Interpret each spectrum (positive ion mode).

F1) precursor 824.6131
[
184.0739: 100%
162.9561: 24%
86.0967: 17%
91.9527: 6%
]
Composition C47H87NO8P+; not identified further. Class: Glycerophospholipids. (p = 0.99). Retention 11.2 min. Collision energy 27.5.
Peak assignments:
  86.0967: C5H12N+
  184.0739: C5H15NO4P+

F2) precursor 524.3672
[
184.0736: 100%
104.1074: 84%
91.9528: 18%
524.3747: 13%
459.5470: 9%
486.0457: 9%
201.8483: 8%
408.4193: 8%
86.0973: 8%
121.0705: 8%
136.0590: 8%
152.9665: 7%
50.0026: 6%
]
Composition C26H55NO7P+; not identified further. Class: Glycerophospholipids. (p = 1.00). Retention 11.2 min. Collision energy 27.5.
Peak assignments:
  50.0026: C3N+
  86.0973: C5H12N+
  104.1074: C5H14NO+
  184.0736: C5H15NO4P+
  524.3747: precursor

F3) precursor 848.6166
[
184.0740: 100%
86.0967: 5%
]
Composition C49H87NO8P+; not identified further. Class: Glycerophospholipids. (p = 0.99). Retention 11.4 min. Collision energy 27.5.
Peak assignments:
  86.0967: C5H12N+
  184.0740: C5H15NO4P+

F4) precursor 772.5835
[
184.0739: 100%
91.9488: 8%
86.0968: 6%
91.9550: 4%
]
Composition C43H83NO8P+; not identified further. Class: Glycerophospholipids. (p = 1.00). Retention 11.4 min. Collision energy 27.5.
Peak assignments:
  86.0968: C5H12N+
  184.0739: C5H15NO4P+

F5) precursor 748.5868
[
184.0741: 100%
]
C41H83NO8P+; most likely C41H82NO8P as [M+H]+. No structure assigned. Class: Glycerophospholipids. (p = 0.99). Retention 11.5 min. Collision energy 27.5.
Peak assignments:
  184.0741: C5H15NO4P+

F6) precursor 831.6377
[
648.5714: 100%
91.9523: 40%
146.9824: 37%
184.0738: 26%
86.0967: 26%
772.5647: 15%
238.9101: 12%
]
C47H89N2NaO6P+; most likely C47H89N2O6P as [M+Na]+. No structure assigned. Class: Sphingolipids. (p = 0.95). Retention 11.6 min. Collision energy 27.5.
Peak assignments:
  86.0967: C5H12N+
  146.9824: C2H5NaO4P+
  772.5647: C44H80NNaO6P+ loss of C3H9N

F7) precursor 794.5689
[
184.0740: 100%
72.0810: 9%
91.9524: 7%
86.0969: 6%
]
C45H81NO8P+; most likely C45H80NO8P as [M+H]+. No structure assigned. Class: Glycerophospholipids. (p = 0.96). Retention 11.6 min. Collision energy 27.5.
Peak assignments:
  72.0810: C4H10N+
  86.0969: C5H12N+
  184.0740: C5H15NO4P+

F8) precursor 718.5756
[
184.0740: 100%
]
C40H81NO7P+; most likely C40H80NO7P as [M+H]+. No structure assigned. Class: Glycerophospholipids. (p = 0.95). Retention 11.6 min. Collision energy 27.5.
Peak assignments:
  184.0740: C5H15NO4P+

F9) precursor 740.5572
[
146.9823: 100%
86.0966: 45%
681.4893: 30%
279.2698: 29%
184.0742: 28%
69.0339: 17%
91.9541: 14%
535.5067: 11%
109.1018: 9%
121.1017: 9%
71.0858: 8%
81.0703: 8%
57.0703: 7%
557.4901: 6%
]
C40H80NNaO7P+; most likely C40H80NO7P as [M+Na]+. No structure assigned. Class: Glycerophospholipids. (p = 0.94). Retention 11.6 min. Collision energy 27.5.
Peak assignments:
  57.0703: C4H9+
  69.0339: C4H5O+
  71.0858: C5H11+
  81.0703: C6H9+
  86.0966: C5H12N+
  109.1018: C8H13+
  121.1017: C9H13+
  146.9823: C2H5NaO4P+
  279.2698: C19H35O+
  681.4893: C37H71NaO7P+ loss of C3H9N

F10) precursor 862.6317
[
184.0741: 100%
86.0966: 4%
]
C50H89NO8P+; most likely C50H88NO8P as [M+H]+. No structure assigned. Class: Glycerophospholipids. (p = 0.93). Retention 11.7 min. Collision energy 27.5.
Peak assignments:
  86.0966: C5H12N+
  184.0741: C5H15NO4P+

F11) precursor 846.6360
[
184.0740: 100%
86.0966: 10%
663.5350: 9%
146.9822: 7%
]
C50H89NO7P+; most likely C50H88NO7P as [M+H]+. No structure assigned. Class: Glycerophospholipids. (p = 0.98). Retention 11.7 min. Collision energy 27.5.
Peak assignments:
  86.0966: C5H12N+
  184.0740: C5H15NO4P+

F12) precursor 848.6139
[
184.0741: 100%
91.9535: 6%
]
Composition C49H87NO8P+; not identified further. Class: Glycerophospholipids. (p = 1.00). Retention 11.8 min. Collision energy 27.5.
Peak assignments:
  184.0741: C5H15NO4P+

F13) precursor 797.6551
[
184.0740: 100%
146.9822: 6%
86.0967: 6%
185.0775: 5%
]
Lipid SM 41:3;O2 (C46H89N2O6P, [M+H]+); chains and positions are not fixed. (p = 0.98). Retention 11.8 min. Collision energy 27.5.
Peak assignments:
  86.0967: C5H12N+
  184.0740: C5H15NO4P+

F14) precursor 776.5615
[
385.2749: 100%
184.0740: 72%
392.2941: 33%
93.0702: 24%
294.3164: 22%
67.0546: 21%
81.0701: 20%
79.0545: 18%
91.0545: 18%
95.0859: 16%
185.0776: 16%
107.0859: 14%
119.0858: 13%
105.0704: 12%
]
Composition C45H79NO7P+; not identified further. Class: Glycerophospholipids. (p = 1.00). Retention 11.9 min. Collision energy 27.5.
Peak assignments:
  67.0546: C5H7+
  79.0545: C6H7+
  81.0701: C6H9+
  91.0545: C7H7+
  93.0702: C7H9+
  95.0859: C7H11+
  105.0704: C8H9+
  107.0859: C8H11+
  119.0858: C9H11+
  184.0740: C5H15NO4P+
  294.3164: C20H40N+

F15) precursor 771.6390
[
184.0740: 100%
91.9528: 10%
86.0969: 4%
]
[M+H]+ of SM 39:2;O2, C44H87N2O6P (rule-based lipid annotation). Retention 12.0 min. Collision energy 27.5.
Peak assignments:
  86.0969: C5H12N+
  184.0740: C5H15NO4P+

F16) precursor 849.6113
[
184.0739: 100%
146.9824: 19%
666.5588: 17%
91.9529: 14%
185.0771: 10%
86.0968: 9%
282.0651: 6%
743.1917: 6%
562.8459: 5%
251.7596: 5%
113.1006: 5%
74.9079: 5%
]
Composition C46H87N2NaO8P+; not identified further. Another ion of the same compound would help confirm this. (p = 0.95). Retention 12.1 min. Collision energy 27.5.
Peak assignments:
  86.0968: C5H12N+
  146.9824: C2H5NaO4P+

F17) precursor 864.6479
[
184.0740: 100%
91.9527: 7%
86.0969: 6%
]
C50H91NO8P+; most likely C50H90NO8P as [M+H]+. No structure assigned. Class: Glycerophospholipids. (p = 0.95). Retention 12.1 min. Collision energy 27.5.
Peak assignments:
  86.0969: C5H12N+
  184.0740: C5H15NO4P+

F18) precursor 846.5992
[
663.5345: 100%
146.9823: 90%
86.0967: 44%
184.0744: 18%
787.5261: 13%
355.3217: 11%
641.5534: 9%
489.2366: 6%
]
Composition C47H86NNaO8P+; not identified further. Class: Glycerophospholipids. (p = 0.97). Retention 12.1 min. Collision energy 27.5.
Peak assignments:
  86.0967: C5H12N+
  146.9823: C2H5NaO4P+
  355.3217: C22H43O3+
  489.2366: C25H39NaO6P+
  787.5261: C44H77NaO8P+ loss of C3H9N

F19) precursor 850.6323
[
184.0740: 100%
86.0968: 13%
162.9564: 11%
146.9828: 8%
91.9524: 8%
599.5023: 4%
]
C49H89NO8P+; most likely C49H88NO8P as [M+H]+. No structure assigned. Class: Glycerophospholipids. (p = 0.91). Retention 12.1 min. Collision energy 27.5.
Peak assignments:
  86.0968: C5H12N+
  184.0740: C5H15NO4P+
  599.5023: C39H67O4+

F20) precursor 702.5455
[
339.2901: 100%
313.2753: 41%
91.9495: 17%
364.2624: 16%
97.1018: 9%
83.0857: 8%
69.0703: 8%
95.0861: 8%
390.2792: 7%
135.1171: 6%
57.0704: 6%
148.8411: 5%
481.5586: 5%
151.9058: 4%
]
Composition C39H77NO7P+; not identified further. Class: Glycerophospholipids. (p = 0.99). Retention 12.2 min. Collision energy 27.5.
Peak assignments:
  57.0704: C4H9+
  69.0703: C5H9+
  83.0857: C6H11+
  95.0861: C7H11+
  97.1018: C7H13+
  135.1171: C10H15+
  313.2753: C19H37O3+
  339.2901: C21H39O3+
  390.2792: C20H41NO4P+

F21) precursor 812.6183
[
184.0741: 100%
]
C46H87NO8P+; most likely C46H86NO8P as [M+H]+. No structure assigned. Class: Glycerophospholipids. (p = 0.95). Retention 12.2 min. Collision energy 27.5.
Peak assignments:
  184.0741: C5H15NO4P+

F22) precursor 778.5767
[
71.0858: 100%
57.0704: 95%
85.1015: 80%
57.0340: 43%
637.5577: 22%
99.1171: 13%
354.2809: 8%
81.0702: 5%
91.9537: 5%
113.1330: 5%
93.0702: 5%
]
Composition C45H81NO7P+; not identified further. Class: Glycerophospholipids. (p = 0.91). Retention 12.2 min. Collision energy 27.5.
Peak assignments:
  57.0340: C3H5O+
  57.0704: C4H9+
  71.0858: C5H11+
  81.0702: C6H9+
  85.1015: C6H13+
  93.0702: C7H9+
  99.1171: C7H15+
  113.1330: C8H17+
  637.5577: C43H73O3+ loss of C2H8NO4P

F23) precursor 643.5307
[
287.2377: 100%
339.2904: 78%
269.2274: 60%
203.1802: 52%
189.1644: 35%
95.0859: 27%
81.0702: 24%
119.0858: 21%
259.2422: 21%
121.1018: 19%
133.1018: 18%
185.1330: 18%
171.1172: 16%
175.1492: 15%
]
C41H71O5+; most likely C41H70O5 as [M+H]+. No structure assigned. Class: Glycerolipids. (p = 0.97). Retention 12.3 min. Collision energy 27.5.
Peak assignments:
  81.0702: C6H9+
  95.0859: C7H11+
  119.0858: C9H11+
  121.1018: C9H13+
  133.1018: C10H13+
  171.1172: C13H15+
  175.1492: C13H19+
  185.1330: C14H17+
  189.1644: C14H21+
  203.1802: C15H23+
  259.2422: C19H31+
  269.2274: C20H29+
  287.2377: C20H31O+
  339.2904: C21H39O3+

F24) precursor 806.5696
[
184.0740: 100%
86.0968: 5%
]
C46H81NO8P+; most likely C46H80NO8P as [M+H]+. No structure assigned. Class: Glycerophospholipids. (p = 0.91). Retention 12.3 min. Collision energy 27.5.
Peak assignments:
  86.0968: C5H12N+
  184.0740: C5H15NO4P+

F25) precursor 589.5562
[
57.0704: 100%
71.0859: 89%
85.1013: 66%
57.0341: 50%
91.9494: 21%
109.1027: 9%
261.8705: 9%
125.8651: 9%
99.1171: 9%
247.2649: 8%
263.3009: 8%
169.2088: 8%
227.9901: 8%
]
Composition C39H73O3+; not identified further. (p = 0.96). Retention 12.3 min. Collision energy 27.5.
Peak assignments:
  57.0341: C3H5O+
  57.0704: C4H9+
  71.0859: C5H11+
  85.1013: C6H13+
  99.1171: C7H15+
  109.1027: C8H13+

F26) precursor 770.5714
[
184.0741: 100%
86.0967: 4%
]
Ion formula probably C43H81NO8P+. Retention 12.3 min. Collision energy 27.5.
Peak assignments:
  86.0967: C5H12N+
  184.0741: C5H15NO4P+

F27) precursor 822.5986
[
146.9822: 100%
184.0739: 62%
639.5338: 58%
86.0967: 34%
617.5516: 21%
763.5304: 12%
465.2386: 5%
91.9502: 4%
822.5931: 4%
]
Ion formula probably C45H86NNaO8P+. Retention 12.5 min. Collision energy 27.5.
Peak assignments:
  86.0967: C5H12N+
  146.9822: C2H5NaO4P+
  465.2386: C23H39NaO6P+
  763.5304: C42H77NaO8P+ loss of C3H9N
  822.5931: precursor

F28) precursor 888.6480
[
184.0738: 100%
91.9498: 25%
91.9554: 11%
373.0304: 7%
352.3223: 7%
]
phosphatidylcholine; PC 44:7; C52H90NO8P; [M+H]+. Retention 12.6 min. Collision energy 27.5.
Peak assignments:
  184.0738: C5H15NO4P+
  352.3223: C22H42NO2+

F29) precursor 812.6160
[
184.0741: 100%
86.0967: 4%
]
[M+H]+ of PC 38:3, C46H86NO8P (rule-based lipid annotation). Only the total of carbons and double bonds is known. Retention 12.6 min. Collision energy 27.5.
Peak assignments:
  86.0967: C5H12N+
  184.0741: C5H15NO4P+

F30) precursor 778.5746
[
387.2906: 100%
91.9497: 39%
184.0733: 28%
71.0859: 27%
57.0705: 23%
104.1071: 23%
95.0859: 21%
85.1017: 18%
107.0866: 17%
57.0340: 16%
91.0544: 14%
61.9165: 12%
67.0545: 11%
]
Composition C45H81NO7P+; not identified further. Class: Glycerophospholipids. (p = 0.94). Retention 12.6 min. Collision energy 27.5.
Peak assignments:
  57.0340: C3H5O+
  57.0705: C4H9+
  67.0545: C5H7+
  71.0859: C5H11+
  85.1017: C6H13+
  91.0544: C7H7+
  95.0859: C7H11+
  104.1071: C5H14NO+
  107.0866: C8H11+
  184.0733: C5H15NO4P+
  387.2906: C25H39O3+

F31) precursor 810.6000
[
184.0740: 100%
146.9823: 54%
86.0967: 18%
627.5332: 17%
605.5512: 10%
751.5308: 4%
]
Composition C44H86NNaO8P+; not identified further. Class: Glycerophospholipids. (p = 0.95). Retention 12.7 min. Collision energy 27.5.
Peak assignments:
  86.0967: C5H12N+
  146.9823: C2H5NaO4P+
  751.5308: C41H77NaO8P+ loss of C3H9N

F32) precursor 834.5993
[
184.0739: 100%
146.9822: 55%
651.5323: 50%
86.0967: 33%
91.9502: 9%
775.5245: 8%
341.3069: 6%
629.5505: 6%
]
Composition C46H86NNaO8P+; not identified further. Class: Glycerophospholipids. (p = 0.90). Retention 12.7 min. Collision energy 27.5.
Peak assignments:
  86.0967: C5H12N+
  146.9822: C2H5NaO4P+
  341.3069: C21H41O3+
  775.5245: C43H77NaO8P+ loss of C3H9N

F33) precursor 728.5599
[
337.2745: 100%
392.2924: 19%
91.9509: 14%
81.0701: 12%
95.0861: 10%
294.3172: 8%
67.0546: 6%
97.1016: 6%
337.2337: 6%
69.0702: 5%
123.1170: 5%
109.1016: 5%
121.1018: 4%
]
Composition C41H79NO7P+; not identified further. Class: Glycerophospholipids. (p = 1.00). Retention 12.7 min. Collision energy 27.5.
Peak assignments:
  67.0546: C5H7+
  69.0702: C5H9+
  81.0701: C6H9+
  95.0861: C7H11+
  97.1016: C7H13+
  109.1016: C8H13+
  121.1018: C9H13+
  123.1170: C9H15+
  294.3172: C20H40N+
  337.2745: C21H37O3+
  392.2924: C20H43NO4P+

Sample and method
Species: Mus musculus
MS platform: Thermo Q Exactive Orbitrap
Study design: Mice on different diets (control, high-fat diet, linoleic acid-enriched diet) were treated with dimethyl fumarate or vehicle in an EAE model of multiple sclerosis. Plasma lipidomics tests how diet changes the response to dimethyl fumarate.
Run details: treatment: dimethyl fumarate; material: blood plasma; medium: control diet; chromatography: Reversed phase; Thermo Acclaim C30 (150 x 2.1mm,3um)
Study: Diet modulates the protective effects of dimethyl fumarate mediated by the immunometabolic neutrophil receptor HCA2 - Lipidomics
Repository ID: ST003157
